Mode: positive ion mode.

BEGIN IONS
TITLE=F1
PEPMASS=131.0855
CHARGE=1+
57.0344 4
91.0548 100 C7H7+ (loss of C3H4)
92.0582 6
103.0546 6 C8H7+ (loss of C2H4)
115.0546 7 C9H7+ (loss of CH4)
116.0624 24 C9H8+•
129.0701 15
131.0856 81 precursor
END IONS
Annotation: Ion formula C10H11+; adduct and structure open. Likely class: Benzene and substituted derivatives. Collision energy 27.5.

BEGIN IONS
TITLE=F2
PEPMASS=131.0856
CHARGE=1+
56.9655 4
57.0343 7
86.0969 4
91.0548 100 C7H7+ (loss of C3H4)
92.0582 5
103.0547 10 C8H7+ (loss of C2H4)
113.0794 5
115.0542 7 C9H7+ (loss of CH4)
116.0624 23 C9H8+•
129.0700 14
131.0856 75 precursor
END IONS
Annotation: Ion formula C10H11+; adduct and structure open. Likely class: Benzene and substituted derivatives. Collision energy 27.5.

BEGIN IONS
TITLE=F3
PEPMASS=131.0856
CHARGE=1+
91.0548 100 C7H7+ (loss of C3H4)
92.0581 3
103.0547 7 C8H7+ (loss of C2H4)
115.0545 9 C9H7+ (loss of CH4)
116.0625 27 C9H8+•
129.0700 18
131.0857 89 precursor
END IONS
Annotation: Ion formula C10H11+; adduct and structure open. Likely class: Benzene and substituted derivatives. Collision energy 27.5.

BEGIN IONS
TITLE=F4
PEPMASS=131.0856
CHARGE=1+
56.9657 7
57.0343 6
86.0971 3
91.0548 100 C7H7+ (loss of C3H4)
92.0581 4
103.0547 19 C8H7+ (loss of C2H4)
113.0794 6
115.0546 9 C9H7+ (loss of CH4)
116.0625 28 C9H8+•
129.0700 17
131.0857 89 precursor
END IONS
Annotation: Ion formula C10H11+; adduct and structure open. Likely class: Benzene and substituted derivatives. Collision energy 27.5.

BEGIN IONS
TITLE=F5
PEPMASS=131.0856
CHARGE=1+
56.0504 4
56.9657 7
57.0344 6
69.0343 3
86.0606 3
91.0548 100 C7H7+ (loss of C3H4)
92.0581 5
103.0547 35 C8H7+ (loss of C2H4)
113.0795 8
115.0546 9 C9H7+ (loss of CH4)
116.0624 29 C9H8+•
129.0701 17
131.0856 67 precursor
END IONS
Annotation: Ion formula C10H11+; adduct and structure open. Likely class: Benzene and substituted derivatives. Collision energy 27.5.

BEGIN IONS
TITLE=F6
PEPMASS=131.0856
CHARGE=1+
91.0547 100 C7H7+ (loss of C3H4)
92.0580 3
103.0546 30 C8H7+ (loss of C2H4)
113.0793 5
115.0545 9 C9H7+ (loss of CH4)
116.0623 28 C9H8+•
129.0701 14
131.0856 68 precursor
END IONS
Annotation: Ion formula C10H11+; adduct and structure open. Likely class: Benzene and substituted derivatives. Collision energy 27.5.

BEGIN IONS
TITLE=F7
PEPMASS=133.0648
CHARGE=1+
79.0549 17 C6H7+ (loss of C3H2O)
91.0548 22 C7H7+ (loss of C2H2O)
93.0705 3
95.0497 5 C6H7O+ (loss of C3H2)
103.0546 12 C8H7+ (loss of CH2O)
105.0703 100 C8H9+ (loss of CO)
106.0736 3
115.0546 7 C9H7+ (loss of H2O)
117.0702 4
118.0418 8
118.0780 5
131.0856 5
133.0649 52 precursor
END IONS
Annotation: C9H9O+; most likely C9H8O as [M+H]+. No structure assigned. Collision energy 27.5.
Ranked candidates for C9H8O [M+H]+: 6-methyl-1-benzofuran, Cc1ccc2ccoc2c1 4% | 4-Methylbenzofuran, Cc1cccc2occc12 3% | 5-methyl-1-benzofuran, Cc1ccc2occc2c1 3% | none of these 90%

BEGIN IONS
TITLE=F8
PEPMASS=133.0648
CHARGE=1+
55.0185 4 C3H3O+ (loss of C6H6)
58.0534 3
79.0549 20 C6H7+ (loss of C3H2O)
90.0470 4
91.0549 6 C7H7+ (loss of C2H2O)
95.0497 6 C6H7O+ (loss of C3H2)
103.0547 15 C8H7+ (loss of CH2O)
105.0703 100 C8H9+ (loss of CO)
106.0736 4
115.0548 5 C9H7+ (loss of H2O)
118.0416 14 C8H6O+•
133.0649 84 precursor
END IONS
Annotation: Ion formula C9H9O+; adduct and structure open. Collision energy 27.5.

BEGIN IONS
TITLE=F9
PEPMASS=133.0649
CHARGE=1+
55.0187 3
58.0535 4
79.0549 18 C6H7+ (loss of C3H2O)
91.0548 13 C7H7+ (loss of C2H2O)
95.0496 6 C6H7O+ (loss of C3H2)
103.0547 13 C8H7+ (loss of CH2O)
105.0703 100 C8H9+ (loss of CO)
115.0546 5 C9H7+ (loss of H2O)
118.0416 13 C8H6O+•
118.0778 4
131.0858 4
133.0649 68 precursor
END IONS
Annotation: Ion formula C9H9O+; adduct and structure open. Collision energy 27.5.

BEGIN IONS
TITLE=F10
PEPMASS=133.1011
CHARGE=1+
55.0551 3 C4H7+ (loss of C6H6)
79.0549 9 C6H7+ (loss of C4H6)
91.0548 26 C7H7+ (loss of C3H6)
93.0704 7 C7H9+ (loss of C3H4)
95.0499 2
103.0546 4 C8H7+ (loss of C2H6)
105.0703 69 C8H9+ (loss of C2H4)
115.0546 8
117.0702 10 C9H9+ (loss of CH4)
118.0781 11 C9H10+•
131.0857 11
133.1013 100 precursor
END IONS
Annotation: Ion formula C10H13+; adduct and structure open. Likely class: Benzene and substituted derivatives. Collision energy 27.5.

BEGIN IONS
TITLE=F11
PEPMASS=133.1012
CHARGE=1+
79.0549 4 C6H7+ (loss of C4H6)
91.0548 19 C7H7+ (loss of C3H6)
105.0703 100 C8H9+ (loss of C2H4)
106.0737 5
131.0857 4
133.1014 19 precursor
END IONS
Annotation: Ion formula C10H13+; adduct and structure open. Collision energy 27.5.

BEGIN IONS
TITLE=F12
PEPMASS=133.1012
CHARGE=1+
79.0549 5 C6H7+ (loss of C4H6)
91.0548 20 C7H7+ (loss of C3H6)
105.0703 100 C8H9+ (loss of C2H4)
106.0735 5
131.0857 4
133.1013 21 precursor
END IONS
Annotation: Ion formula C10H13+; adduct and structure open. Collision energy 27.5.

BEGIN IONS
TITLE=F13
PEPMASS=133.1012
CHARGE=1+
55.0551 2
79.0549 8 C6H7+ (loss of C4H6)
91.0548 21 C7H7+ (loss of C3H6)
93.0704 5 C7H9+ (loss of C3H4)
95.0496 2
103.0546 5 C8H7+ (loss of C2H6)
105.0702 58 C8H9+ (loss of C2H4)
106.0735 3
115.0545 8
117.0701 10 C9H9+ (loss of CH4)
118.0781 11 C9H10+•
131.0856 9
133.1012 100 precursor
END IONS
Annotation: Ion formula C10H13+; adduct and structure open. Likely class: Benzene and substituted derivatives. Collision energy 27.5.

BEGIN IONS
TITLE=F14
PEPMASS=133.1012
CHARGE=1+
55.0551 4
79.0549 12 C6H7+ (loss of C4H6)
91.0548 34 C7H7+ (loss of C3H6)
93.0704 8 C7H9+ (loss of C3H4)
95.0497 4
103.0547 6 C8H7+ (loss of C2H6)
105.0703 92 C8H9+ (loss of C2H4)
106.0734 3
115.0545 10
117.0701 12 C9H9+ (loss of CH4)
118.0782 10 C9H10+•
131.0856 11
133.1012 100 precursor
END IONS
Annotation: Ion formula C10H13+; adduct and structure open. Likely class: Benzene and substituted derivatives. Collision energy 27.5.

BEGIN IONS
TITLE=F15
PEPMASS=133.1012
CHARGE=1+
79.0550 5 C6H7+ (loss of C4H6)
91.0548 19 C7H7+ (loss of C3H6)
103.0546 4
105.0703 100 C8H9+ (loss of C2H4)
106.0737 4
131.0856 4
133.1013 16 precursor
END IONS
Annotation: Ion formula C10H13+; adduct and structure open. Collision energy 27.5.

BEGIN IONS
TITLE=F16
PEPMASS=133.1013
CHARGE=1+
55.0551 3 C4H7+ (loss of C6H6)
79.0549 11 C6H7+ (loss of C4H6)
91.0548 29 C7H7+ (loss of C3H6)
93.0705 6 C7H9+ (loss of C3H4)
95.0497 3
103.0547 6 C8H7+ (loss of C2H6)
105.0703 78 C8H9+ (loss of C2H4)
106.0736 3
115.0546 8
117.0702 10 C9H9+ (loss of CH4)
118.0782 11 C9H10+•
131.0856 9
133.1013 100 precursor
END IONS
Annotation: Ion formula C10H13+; adduct and structure open. Likely class: Benzene and substituted derivatives. Collision energy 27.5.

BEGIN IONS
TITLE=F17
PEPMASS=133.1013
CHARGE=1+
79.0549 6 C6H7+ (loss of C4H6)
91.0548 21 C7H7+ (loss of C3H6)
105.0703 100 C8H9+ (loss of C2H4)
106.0736 4
131.0854 4
133.1012 22 precursor
END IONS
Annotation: Ion formula C10H13+; adduct and structure open. Collision energy 27.5.

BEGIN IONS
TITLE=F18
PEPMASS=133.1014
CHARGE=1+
55.0552 4 C4H7+ (loss of C6H6)
79.0550 14 C6H7+ (loss of C4H6)
91.0548 35 C7H7+ (loss of C3H6)
93.0705 7 C7H9+ (loss of C3H4)
95.0497 5
103.0548 7 C8H7+ (loss of C2H6)
105.0703 100 C8H9+ (loss of C2H4)
106.0736 4
115.0546 9
117.0702 9 C9H9+ (loss of CH4)
118.0781 9
131.0857 10
133.1013 84 precursor
END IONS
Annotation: Ion formula C10H13+; adduct and structure open. Collision energy 27.5.

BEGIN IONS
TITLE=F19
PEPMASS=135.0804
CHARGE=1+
53.0393 3
55.0187 12 C3H3O+ (loss of C6H8)
65.0394 11 C5H5+ (loss of C4H6O)
67.0550 7 C5H7+ (loss of C4H4O)
69.0343 10 C4H5O+ (loss of C5H6)
79.0549 65 C6H7+ (loss of C3H4O)
91.0548 100 C7H7+ (loss of C2H4O)
93.0704 20 C7H9+ (loss of C2H2O)
95.0496 12 C6H7O+ (loss of C3H4)
105.0702 33 C8H9+ (loss of CH2O)
107.0496 6 C7H7O+ (loss of C2H4)
107.0859 44 C8H11+ (loss of CO)
109.0652 18 C7H9O+ (loss of C2H2)
115.0545 27
117.0701 21 C9H9+ (loss of H2O)
119.0609 5
119.0858 6
135.0805 51 precursor
END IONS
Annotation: Ion formula C9H11O+; adduct and structure open. Collision energy 27.5.

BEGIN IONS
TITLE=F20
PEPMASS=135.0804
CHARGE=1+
53.0396 4
55.0187 11 C3H3O+ (loss of C6H8)
65.0394 9 C5H5+ (loss of C4H6O)
67.0550 6 C5H7+ (loss of C4H4O)
69.0342 11 C4H5O+ (loss of C5H6)
79.0549 62 C6H7+ (loss of C3H4O)
91.0548 100 C7H7+ (loss of C2H4O)
93.0704 20 C7H9+ (loss of C2H2O)
95.0497 12 C6H7O+ (loss of C3H4)
105.0702 30 C8H9+ (loss of CH2O)
107.0496 5 C7H7O+ (loss of C2H4)
107.0859 43 C8H11+ (loss of CO)
109.0651 17 C7H9O+ (loss of C2H2)
115.0545 23
117.0701 19 C9H9+ (loss of H2O)
119.0605 6
119.0858 7
135.0805 52 precursor
END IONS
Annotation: Ion formula C9H11O+; adduct and structure open. Collision energy 27.5.

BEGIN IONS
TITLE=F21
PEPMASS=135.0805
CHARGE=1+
53.0394 6 C4H5+ (loss of C5H6O)
55.0188 10 C3H3O+ (loss of C6H8)
65.0395 11 C5H5+ (loss of C4H6O)
67.0550 7 C5H7+ (loss of C4H4O)
68.0502 8
69.0343 8 C4H5O+ (loss of C5H6)
79.0549 63 C6H7+ (loss of C3H4O)
81.0705 5 C6H9+ (loss of C3H2O)
91.0548 100 C7H7+ (loss of C2H4O)
93.0705 41 C7H9+ (loss of C2H2O)
95.0497 17 C6H7O+ (loss of C3H4)
96.0687 7
105.0703 33 C8H9+ (loss of CH2O)
107.0497 11 C7H7O+ (loss of C2H4)
107.0859 70 C8H11+ (loss of CO)
109.0112 7
109.0651 19 C7H9O+ (loss of C2H2)
115.0545 23
117.0701 16 C9H9+ (loss of H2O)
119.0605 7
119.0855 9
135.0805 43 precursor
END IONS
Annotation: Ion formula C9H11O+; adduct and structure open. Collision energy 27.5.

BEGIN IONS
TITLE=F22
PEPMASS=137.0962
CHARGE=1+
66.0473 11
67.0550 41 C5H7+ (loss of C4H6O)
79.0549 15 C6H7+ (loss of C3H6O)
81.0454 7
81.0706 27 C6H9+ (loss of C3H4O)
91.0548 26 C7H7+ (loss of C2H6O)
93.0702 9 C7H9+ (loss of C2H4O)
94.0418 68 C6H6O+•
94.0656 6
95.0497 12 C6H7O+ (loss of C3H6)
95.0861 32 C7H11+ (loss of C2H2O)
97.0639 17
107.0495 23 C7H7O+ (loss of C2H6)
109.0651 8 C7H9O+ (loss of C2H4)
109.1016 37 C8H13+ (loss of CO)
110.0605 6
110.0717 11
119.0859 15 C9H11+ (loss of H2O)
121.0650 10 C8H9O+ (loss of CH4)
122.0365 82
122.0728 100 C8H10O+•
137.0962 90 precursor
END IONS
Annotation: C9H13O+; most likely C9H12O as [M+H]+. No structure assigned. Collision energy 27.5.
Ranked candidates for C9H12O [M+H]+: Mesitol, Cc1cc(C)c(O)c(C)c1 40% | 2,4,4-trimethylcyclohexa-2,5-dien-1-one, CC1=CC(C)(C)C=CC1=O 20% | 2,3,6-Trimethylphenol, Cc1ccc(C)c(O)c1C 6% | 3,4,5-trimethylphenol, Cc1cc(O)cc(C)c1C 5% | 2,3,5-trimethylphenol, Cc1cc(C)c(C)c(O)c1 4% | none of these 25%

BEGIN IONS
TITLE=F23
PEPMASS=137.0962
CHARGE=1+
54.0347 28
67.0551 100 C5H7+ (loss of C4H6O)
69.0456 26
79.0549 31 C6H7+ (loss of C3H6O)
81.0454 70
81.0705 52 C6H9+ (loss of C3H4O)
83.0611 26
91.0549 59 C7H7+ (loss of C2H6O)
93.0703 28 C7H9+ (loss of C2H4O)
94.0419 68 C6H6O+•
95.0497 30 C6H7O+ (loss of C3H6)
95.0861 90 C7H11+ (loss of C2H2O)
96.0562 28
97.0640 89
109.0652 26 C7H9O+ (loss of C2H4)
109.1016 49 C8H13+ (loss of CO)
110.0718 82
111.0556 35
119.0860 21 C9H11+ (loss of H2O)
122.0365 99
122.0729 48 C8H10O+•
137.0962 94 precursor
END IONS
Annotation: Ion formula C9H13O+; adduct and structure open. Collision energy 27.5.

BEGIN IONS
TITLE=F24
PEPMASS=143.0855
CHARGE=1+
115.0545 4
128.0622 100 C10H8+•
129.0657 5
141.0697 3
143.0856 32 precursor
END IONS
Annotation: Ion formula C11H11+; adduct and structure open. Collision energy 27.5.

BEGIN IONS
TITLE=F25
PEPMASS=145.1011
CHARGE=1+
53.0394 6 C4H5+ (loss of C7H8)
55.0186 4
57.0343 4
62.9299 12
71.0499 23
79.0549 4 C6H7+ (loss of C5H6)
81.0342 7
85.0290 9
91.0548 21 C7H7+ (loss of C4H6)
99.0445 49
103.0546 4 C8H7+ (loss of C3H6)
105.0703 82 C8H9+ (loss of C3H4)
115.0545 10 C9H7+ (loss of C2H6)
117.0702 33 C9H9+ (loss of C2H4)
118.0654 7
121.9664 19
127.0392 8
128.0621 9
129.0701 13 C10H9+ (loss of CH4)
130.0779 52 C10H10+•
143.0857 13
145.1012 100 precursor
END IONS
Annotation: Ion formula C11H13+; adduct and structure open. Collision energy 27.5.

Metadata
Source given for the study: Taraxacum mongolicum
Instrument: Q Exactive
Project: Reference metabolome of Taraxacum mongolicum, several tissues, redundant spectra removed
